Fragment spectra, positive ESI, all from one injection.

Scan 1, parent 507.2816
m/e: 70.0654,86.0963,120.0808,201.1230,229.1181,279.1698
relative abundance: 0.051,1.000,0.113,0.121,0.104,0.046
ann: C4H8N+,C5H12N+,C8H10N+,C9H17N2O3+,C10H17N2O4+,C15H23N2O3+
Likely formula C25H38N4O7 ([M+H]+, ion C25H39N4O7+). Likely class: Polypeptides. Estimated probability 0.99. Eluted at 3.5 min.

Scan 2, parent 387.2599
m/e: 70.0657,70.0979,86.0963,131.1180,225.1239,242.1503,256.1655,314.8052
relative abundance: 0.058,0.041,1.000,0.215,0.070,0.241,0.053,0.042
ann: C4H8N+,-,C5H12N+,C6H15N2O+,C11H17N2O3+,C11H20N3O3+,C12H22N3O3+,-
Likely formula C18H34N4O5 ([M+H]+, ion C18H35N4O5+). Estimated probability 0.96. Eluted at 3.3 min.

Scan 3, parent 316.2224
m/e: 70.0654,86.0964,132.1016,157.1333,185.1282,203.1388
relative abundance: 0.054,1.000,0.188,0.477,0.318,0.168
ann: C4H8N+,C5H12N+,C6H14NO2+,C8H17N2O+,C9H17N2O2+,C9H19N2O3+
Likely formula C15H29N3O4 ([M+H]+, ion C15H30N3O4+). Estimated probability 0.98. Eluted at 2.8 min.
Candidates for C15H29N3O4 [M+H]+, with the chance of each: 0.08 Ala-Ile-Ile, CCC(C)C(NC(=O)C(NC(=O)C(C)N)C(C)CC)C(=O)O | 0.06 Ala-Ile-Leu, CCC(C)C(NC(=O)C(C)N)C(=O)NC(CC(C)C)C(=O)O | 0.05 Ala-Leu-Ile, CCC(C)C(NC(=O)C(CC(C)C)NC(=O)C(C)N)C(=O)O | 0.03 Ala-Leu-Leu, CC(C)CC(NC(=O)C(CC(C)C)NC(=O)C(C)N)C(=O)O | 0.78 something else

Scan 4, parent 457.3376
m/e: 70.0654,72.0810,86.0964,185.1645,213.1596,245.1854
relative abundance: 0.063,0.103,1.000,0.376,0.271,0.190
ann: C4H8N+,C4H10N+,C5H12N+,C10H21N2O+,C11H21N2O2+,C12H25N2O3+
Composition C23H45N4O5+; not identified further. Estimated probability 1.00. Eluted at 3.4 min.

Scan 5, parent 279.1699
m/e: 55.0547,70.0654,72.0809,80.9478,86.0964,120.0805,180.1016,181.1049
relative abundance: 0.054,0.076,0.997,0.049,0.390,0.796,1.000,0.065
ann: C4H7+,C4H8N+,C4H10N+,-,C5H12N+,C8H10N+,C10H14NO2+ (C5H9NO lost),-
Composition C15H23N2O3+; not identified further. Estimated probability 1.00. Eluted at 2.9 min.

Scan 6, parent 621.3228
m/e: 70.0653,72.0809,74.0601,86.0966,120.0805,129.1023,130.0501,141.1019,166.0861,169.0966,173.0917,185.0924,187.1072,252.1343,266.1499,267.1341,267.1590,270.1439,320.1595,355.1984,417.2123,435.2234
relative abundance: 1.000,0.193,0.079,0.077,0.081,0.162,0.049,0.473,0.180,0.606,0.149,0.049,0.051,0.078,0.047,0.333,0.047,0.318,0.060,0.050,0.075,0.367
ann: C4H8N+,C4H10N+,C3H8NO+,C5H12N+,C8H10N+,C6H13N2O+,C5H8NO3+,C7H13N2O+,C9H12NO2+,C8H13N2O2+,C7H13N2O3+,C8H13N2O3+,C8H15N2O3+,C12H18N3O3+,C13H20N3O3+,-,-,C12H20N3O4+,C16H22N3O4+,-,-,C21H31N4O6+
Likely formula C29H44N6O9 ([M+H]+, ion C29H45N6O9+). Likely class: Polypeptides. Estimated probability 0.93. Eluted at 2.7 min.
Candidates for C29H44N6O9 [M+H]+, with the chance of each: 0.12 CC(NC(=O)C1CCCN1C(=O)C(CO)NC(=O)C(N)C(C)C)C(=O)NC(C(=O)NC(Cc1ccccc1)C(=O)O)C(C)O (in silico) | 0.88 something else

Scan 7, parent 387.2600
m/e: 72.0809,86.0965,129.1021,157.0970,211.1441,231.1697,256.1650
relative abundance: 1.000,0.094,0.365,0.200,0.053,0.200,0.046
ann: C4H10N+,C5H12N+,C6H13N2O+,C7H13N2O2+,C11H19N2O2+,C11H23N2O3+,C12H22N3O3+
Likely formula C18H34N4O5 ([M+H]+, ion C18H35N4O5+). Likely class: Polypeptides. Estimated probability 0.99. Eluted at 2.8 min.
Candidates for C18H34N4O5 [M+H]+, with the chance of each: 0.08 CCC(C)C(NC(=O)C(NC(=O)C(NC(=O)CN)C(C)C)C(C)C)C(=O)O (in silico) | 0.03 CC(C)CC(NC(=O)C(NC(=O)C(NC(=O)CN)C(C)C)C(C)C)C(=O)O (in silico) | 0.89 something else

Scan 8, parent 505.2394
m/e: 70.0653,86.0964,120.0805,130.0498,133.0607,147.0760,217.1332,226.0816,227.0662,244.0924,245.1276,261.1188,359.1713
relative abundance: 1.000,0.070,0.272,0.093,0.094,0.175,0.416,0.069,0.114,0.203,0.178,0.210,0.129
ann: C4H8N+,C5H12N+,C8H10N+,C5H8NO3+,C4H9N2O3+,C5H11N2O3+,C13H17N2O+,C9H12N3O4+,C9H11N2O5+,C9H14N3O5+,C14H17N2O2+,C9H17N4O5+,C18H23N4O4+
Likely formula C23H32N6O7 ([M+H]+, ion C23H33N6O7+). Likely class: Polypeptides. Estimated probability 0.98. Eluted at 3.4 min.
Candidates for C23H32N6O7 [M+H]+, with the chance of each: 0.22 NC(=O)CCC(NC(=O)C(CC(N)=O)NC(=O)C(Cc1ccccc1)NC(=O)C1CCCN1)C(=O)O (in silico) | 0.78 something else

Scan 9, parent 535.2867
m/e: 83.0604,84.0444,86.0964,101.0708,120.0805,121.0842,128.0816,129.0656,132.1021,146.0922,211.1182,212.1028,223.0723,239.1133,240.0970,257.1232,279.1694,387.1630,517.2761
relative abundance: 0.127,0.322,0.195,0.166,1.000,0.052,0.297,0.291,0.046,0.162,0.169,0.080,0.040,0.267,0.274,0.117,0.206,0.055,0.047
ann: C4H7N2+,C4H6NO+,C5H12N+,C4H9N2O+,C8H10N+,-,C5H10N3O+,C5H9N2O2+,C6H14NO2+,C5H12N3O2+,-,C9H14N3O3+,C11H7N6+,C10H15N4O3+,C10H14N3O4+,C10H17N4O4+,C15H23N2O3+,C14H23N6O7+,C25H37N6O6+ (H2O lost)
Likely formula C25H38N6O7 ([M+H]+, ion C25H39N6O7+). Estimated probability 0.98. Eluted at 2.9 min.
Candidates for C25H38N6O7 [M+H]+, with the chance of each: 0.07 CCC(C)C(NC(=O)C(Cc1ccccc1)NC(=O)C(CCC(N)=O)NC(=O)C(N)CCC(N)=O)C(=O)O (in silico) | 0.07 CC(C)CC(NC(=O)C(Cc1ccccc1)NC(=O)C(CCC(N)=O)NC(=O)C(N)CCC(N)=O)C(=O)O (in silico) | 0.86 something else

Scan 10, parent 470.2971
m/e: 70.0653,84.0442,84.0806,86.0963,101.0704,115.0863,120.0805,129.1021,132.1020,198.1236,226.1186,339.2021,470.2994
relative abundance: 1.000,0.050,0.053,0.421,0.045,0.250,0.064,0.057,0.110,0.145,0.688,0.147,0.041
ann: C4H8N+,C4H6NO+,C5H10N+,C5H12N+,C4H9N2O+,C5H11N2O+,C8H10N+,C6H13N2O+,C6H14NO2+,C9H16N3O2+,C10H16N3O3+,C16H27N4O4+,C22H40N5O6+ precursor
Likely formula C22H39N5O6 ([M+H]+, ion C22H40N5O6+). Estimated probability 0.95. Eluted at 2.9 min.

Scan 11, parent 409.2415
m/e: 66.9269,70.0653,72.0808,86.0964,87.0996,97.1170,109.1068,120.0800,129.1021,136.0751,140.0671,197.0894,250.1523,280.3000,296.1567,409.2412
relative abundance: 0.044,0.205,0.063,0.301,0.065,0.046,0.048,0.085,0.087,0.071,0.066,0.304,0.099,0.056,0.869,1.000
ann: -,C4H8N+,C4H10N+,C5H12N+,-,-,-,C8H10N+,C6H13N2O+,C8H10NO+,-,C7H14N2NaO3+,C11H21N3NaO2+,-,C12H23N3NaO4+,C18H34N4NaO5+ precursor
Likely formula C18H34N4O5 ([M+Na]+, ion C18H34N4NaO5+). Likely class: Polypeptides. Another ion of the same compound would help confirm this. Estimated probability 0.93. Eluted at 2.8 min.

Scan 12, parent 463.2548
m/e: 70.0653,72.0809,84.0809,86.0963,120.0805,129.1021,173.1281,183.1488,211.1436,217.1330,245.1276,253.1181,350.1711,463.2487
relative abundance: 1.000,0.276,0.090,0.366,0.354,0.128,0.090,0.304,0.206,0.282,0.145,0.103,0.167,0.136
ann: C4H8N+,C4H10N+,C5H10N+,C5H12N+,C8H10N+,C6H13N2O+,C8H17N2O2+,C10H19N2O+,C11H19N2O2+,C13H17N2O+,C14H17N2O2+,C12H17N2O4+,C17H24N3O5+,-
Likely formula C23H34N4O6 ([M+H]+, ion C23H35N4O6+). Likely class: Polypeptides. Estimated probability 0.99. Eluted at 2.9 min.
Candidates for C23H34N4O6 [M+H]+, with the chance of each: 0.17 CCC(C)C(N)C(=O)N1CCCC1C(=O)NC(Cc1ccccc1)C(=O)NC(CO)C(=O)O (in silico) | 0.04 CC(C)CC(N)C(=O)N1CCCC1C(=O)NC(Cc1ccccc1)C(=O)NC(CO)C(=O)O (in silico) | 0.03 CCC(C)C(NC(=O)C1CCCN1C(=O)C(N)Cc1ccccc1)C(=O)NC(CO)C(=O)O | 0.76 something else

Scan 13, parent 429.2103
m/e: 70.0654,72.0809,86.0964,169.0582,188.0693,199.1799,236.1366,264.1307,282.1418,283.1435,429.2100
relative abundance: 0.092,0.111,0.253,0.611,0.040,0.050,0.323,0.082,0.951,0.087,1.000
ann: C4H8N+,C4H10N+,C5H12N+,C5H10N2NaO3+,-,C11H23N2O+,C10H19N3NaO2+,C11H19N3NaO3+,C11H21N3NaO4+,-,C20H30N4NaO5+ precursor
Likely formula C20H30N4O5 ([M+Na]+, ion C20H30N4NaO5+). Likely class: Polypeptides. Estimated probability 0.93. Eluted at 3.0 min.

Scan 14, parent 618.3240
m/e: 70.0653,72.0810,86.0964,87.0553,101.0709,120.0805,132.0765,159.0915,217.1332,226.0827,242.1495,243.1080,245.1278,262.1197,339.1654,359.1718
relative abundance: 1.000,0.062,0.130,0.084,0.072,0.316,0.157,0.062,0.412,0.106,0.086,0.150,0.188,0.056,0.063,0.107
ann: C4H8N+,C4H10N+,C5H12N+,C3H7N2O+,C4H9N2O+,C8H10N+,C4H10N3O2+,C10H11N2+,C13H17N2O+,-,C11H20N3O3+,-,C14H17N2O2+,-,C15H23N4O5+,C18H23N4O4+
Likely formula C29H43N7O8 ([M+H]+, ion C29H44N7O8+). Likely class: Polypeptides. Estimated probability 0.93. Eluted at 2.9 min.

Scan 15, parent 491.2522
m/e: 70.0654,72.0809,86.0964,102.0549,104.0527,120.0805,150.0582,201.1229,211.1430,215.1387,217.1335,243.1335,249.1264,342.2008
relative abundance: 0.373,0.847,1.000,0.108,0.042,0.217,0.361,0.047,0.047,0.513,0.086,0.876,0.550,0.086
ann: C4H8N+,C4H10N+,C5H12N+,C4H8NO2+,C4H10NS+,C8H10N+,C5H12NO2S+,C9H17N2O3+,C11H19N2O2+,C10H19N2O3+,C13H17N2O+,C11H19N2O4+,-,-
Likely formula C21H38N4O7S ([M+H]+, ion C21H39N4O7S+). Estimated probability 1.00. Eluted at 2.8 min.
Candidates for C21H38N4O7S [M+H]+, with the chance of each: 0.15 CSCCC(NC(=O)C(NC(=O)C(CCC(=O)O)NC(=O)C(N)CC(C)C)C(C)C)C(=O)O (in silico) | 0.03 CCC(C)C(N)C(=O)NC(CCC(=O)O)C(=O)NC(C(=O)NC(CCSC)C(=O)O)C(C)C (in silico) | 0.82 something else

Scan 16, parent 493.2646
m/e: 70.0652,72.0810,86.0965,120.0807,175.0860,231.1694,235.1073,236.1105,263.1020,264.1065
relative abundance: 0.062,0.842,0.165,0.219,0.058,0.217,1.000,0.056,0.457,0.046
ann: C4H8N+,C4H10N+,C5H12N+,C8H10N+,C10H11N2O+,C11H23N2O3+,C12H15N2O3+,-,C13H15N2O4+,-
Composition C24H37N4O7+; not identified further. Likely class: Polypeptides. Estimated probability 1.00. Eluted at 3.4 min.

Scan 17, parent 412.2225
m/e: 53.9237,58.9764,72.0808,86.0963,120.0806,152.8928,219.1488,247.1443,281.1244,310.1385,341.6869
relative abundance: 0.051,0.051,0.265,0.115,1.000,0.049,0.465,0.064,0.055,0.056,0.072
ann: -,-,C4H10N+,C5H12N+,C8H10N+,-,C13H19N2O+,C14H19N2O2+,-,-,-
Likely formula C23H29N3O4 ([M+H]+, ion C23H30N3O4+). Estimated probability 0.98. Eluted at 3.4 min.
Candidates for C23H29N3O4 [M+H]+, with the chance of each: 0.30 Val-Phe-Phe, CC(C)C(N)C(=O)NC(Cc1ccccc1)C(=O)NC(Cc1ccccc1)C(=O)O | 0.04 Phe-Val-Phe, CC(C)C(NC(=O)C(N)Cc1ccccc1)C(=O)NC(Cc1ccccc1)C(=O)O | 0.66 something else

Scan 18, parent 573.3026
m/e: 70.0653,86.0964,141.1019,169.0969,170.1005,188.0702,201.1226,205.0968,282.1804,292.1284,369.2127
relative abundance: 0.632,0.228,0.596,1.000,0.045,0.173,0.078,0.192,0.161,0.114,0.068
ann: C4H8N+,C5H12N+,C7H13N2O+,C8H13N2O2+,-,C11H10NO2+,C9H17N2O3+,C11H13N2O2+,C14H24N3O3+,C14H18N3O4+,C17H29N4O5+
Likely formula C28H40N6O7 ([M+H]+, ion C28H41N6O7+). Estimated probability 0.99. Eluted at 3.2 min.
Candidates for C28H40N6O7 [M+H]+, with the chance of each: 0.14 CC(C)CC(NC(=O)C(C)NC(=O)C1CCCN1)C(=O)NC(CO)C(=O)NC(Cc1c[nH]c2ccccc12)C(=O)O (in silico) | 0.86 something else

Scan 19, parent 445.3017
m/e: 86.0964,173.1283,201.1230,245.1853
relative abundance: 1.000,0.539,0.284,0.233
ann: C5H12N+,C8H17N2O2+,C9H17N2O3+,C12H25N2O3+
Likely formula C21H40N4O6 ([M+H]+, ion C21H41N4O6+). Estimated probability 0.99. Eluted at 3.2 min.

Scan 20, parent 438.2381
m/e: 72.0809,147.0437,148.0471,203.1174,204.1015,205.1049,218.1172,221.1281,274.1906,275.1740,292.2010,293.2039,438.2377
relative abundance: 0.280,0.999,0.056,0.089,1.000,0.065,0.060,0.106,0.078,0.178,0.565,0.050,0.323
ann: C4H10N+,C9H7O2+ coumaroyl acylium,-,C12H15N2O+,C12H14NO2+ from *CCCNC(=O)C=Cc1ccc(O)cc1,-,-,C12H17N2O2+ from *NCCCNC(=O)C=Cc1ccc(O)cc1,C16H24N3O+,C16H23N2O2+,C16H26N3O2+,-,C25H32N3O4+ precursor
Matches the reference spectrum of Dicoumaroyl Spermidine. Formula C25H31N3O4, ion [M+H]+, structure O=C(C=Cc1ccc(O)cc1)NCCCCNCCCNC(=O)C=Cc1ccc(O)cc1. Eluted at 3.0 min.

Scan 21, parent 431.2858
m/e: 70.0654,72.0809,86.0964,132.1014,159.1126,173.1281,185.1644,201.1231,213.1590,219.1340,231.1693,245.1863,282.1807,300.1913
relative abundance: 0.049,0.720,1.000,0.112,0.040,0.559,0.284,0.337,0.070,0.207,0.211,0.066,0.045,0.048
ann: C4H8N+,C4H10N+,C5H12N+,C6H14NO2+,C7H15N2O2+,C8H17N2O2+,C10H21N2O+,C9H17N2O3+,C11H21N2O2+,C9H19N2O4+,C11H23N2O3+,C12H25N2O3+,C14H24N3O3+,C14H26N3O4+
Likely formula C20H38N4O6 ([M+H]+, ion C20H39N4O6+). Estimated probability 0.96. Eluted at 3.0 min.

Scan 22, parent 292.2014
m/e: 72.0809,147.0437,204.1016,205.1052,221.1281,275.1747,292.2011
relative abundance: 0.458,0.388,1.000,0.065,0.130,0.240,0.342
ann: C4H10N+,C9H7O2+,C12H14NO2+ (C4H12N2 lost),-,C12H17N2O2+ (C4H9N lost),C16H23N2O2+ (NH3 lost),C16H26N3O2+ precursor
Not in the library, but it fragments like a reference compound (NCCCCNCCCNC(=O)C=Cc1ccccc1) offset by +15.9949 = +O. Likely C16H25N3O2, observed as [M+H]+. Probably an extra oxygen (hydroxylated or oxidized form); the site is not known. May be an in-source fragment of scan 20. Eluted at 3.0 min.

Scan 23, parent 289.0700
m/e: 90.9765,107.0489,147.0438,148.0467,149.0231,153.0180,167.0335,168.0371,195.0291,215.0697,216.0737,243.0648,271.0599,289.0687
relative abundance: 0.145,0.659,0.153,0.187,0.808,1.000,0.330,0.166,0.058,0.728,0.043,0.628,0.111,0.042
ann: -,C7H7O+,C9H7O2+,-,C8H5O3+,C7H5O4+,C8H7O4+,-,C9H7O5+ from *C1Oc2cc(O)cc(O)c2C(=O)C1O,C13H11O3+ (C2H2O3 lost),-,C14H11O4+ (CH2O2 lost),C15H11O5+ (H2O lost),C15H13O6+ precursor
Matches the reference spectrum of Dihydrokaempferol. Formula C15H12O6, ion [M+H]+, structure O=C1c2c(O)cc(O)cc2OC(c2ccc(O)cc2)C1O. (Phenylpropanoids and polyketides > Flavonoids). Eluted at 3.4 min.

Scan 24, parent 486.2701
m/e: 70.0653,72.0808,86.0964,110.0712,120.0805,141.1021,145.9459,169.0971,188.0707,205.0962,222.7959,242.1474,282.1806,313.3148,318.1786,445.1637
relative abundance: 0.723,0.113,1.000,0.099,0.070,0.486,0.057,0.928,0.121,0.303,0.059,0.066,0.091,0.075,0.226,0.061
ann: C4H8N+,C4H10N+,C5H12N+,C5H8N3+,C8H10N+,C7H13N2O+,-,C8H13N2O2+,C11H10NO2+,C11H13N2O2+,-,-,C14H24N3O3+,-,-,-
Likely formula C25H35N5O5 ([M+H]+, ion C25H36N5O5+). Likely class: Polypeptides. Estimated probability 0.97. Eluted at 3.3 min.

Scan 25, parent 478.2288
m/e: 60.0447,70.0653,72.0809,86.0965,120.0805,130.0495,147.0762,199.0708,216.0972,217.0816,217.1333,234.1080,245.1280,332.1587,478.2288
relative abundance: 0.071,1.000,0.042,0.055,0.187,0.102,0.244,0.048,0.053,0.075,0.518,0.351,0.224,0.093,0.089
ann: C2H6NO+,C4H8N+,C4H10N+,C5H12N+,C8H10N+,C5H8NO3+,C5H11N2O3+,C8H11N2O4+,C8H14N3O4+,C8H13N2O5+,C13H17N2O+,C8H16N3O5+,C14H17N2O2+,C17H22N3O4+,C22H32N5O7+ precursor
Likely formula C22H31N5O7 ([M+H]+, ion C22H32N5O7+). Likely class: Polypeptides. Estimated probability 0.99. Eluted at 3.4 min.
Candidates for C22H31N5O7 [M+H]+, with the chance of each: 0.22 NC(=O)CCC(NC(=O)C(CO)NC(=O)C(Cc1ccccc1)NC(=O)C1CCCN1)C(=O)O (in silico) | 0.78 something else

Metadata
Species: Rattus
MS platform: Q Exactive
Preparation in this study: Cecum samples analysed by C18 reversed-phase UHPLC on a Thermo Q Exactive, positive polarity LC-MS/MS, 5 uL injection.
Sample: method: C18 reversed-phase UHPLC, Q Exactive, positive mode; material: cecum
Title: SEED - Rat Cecum
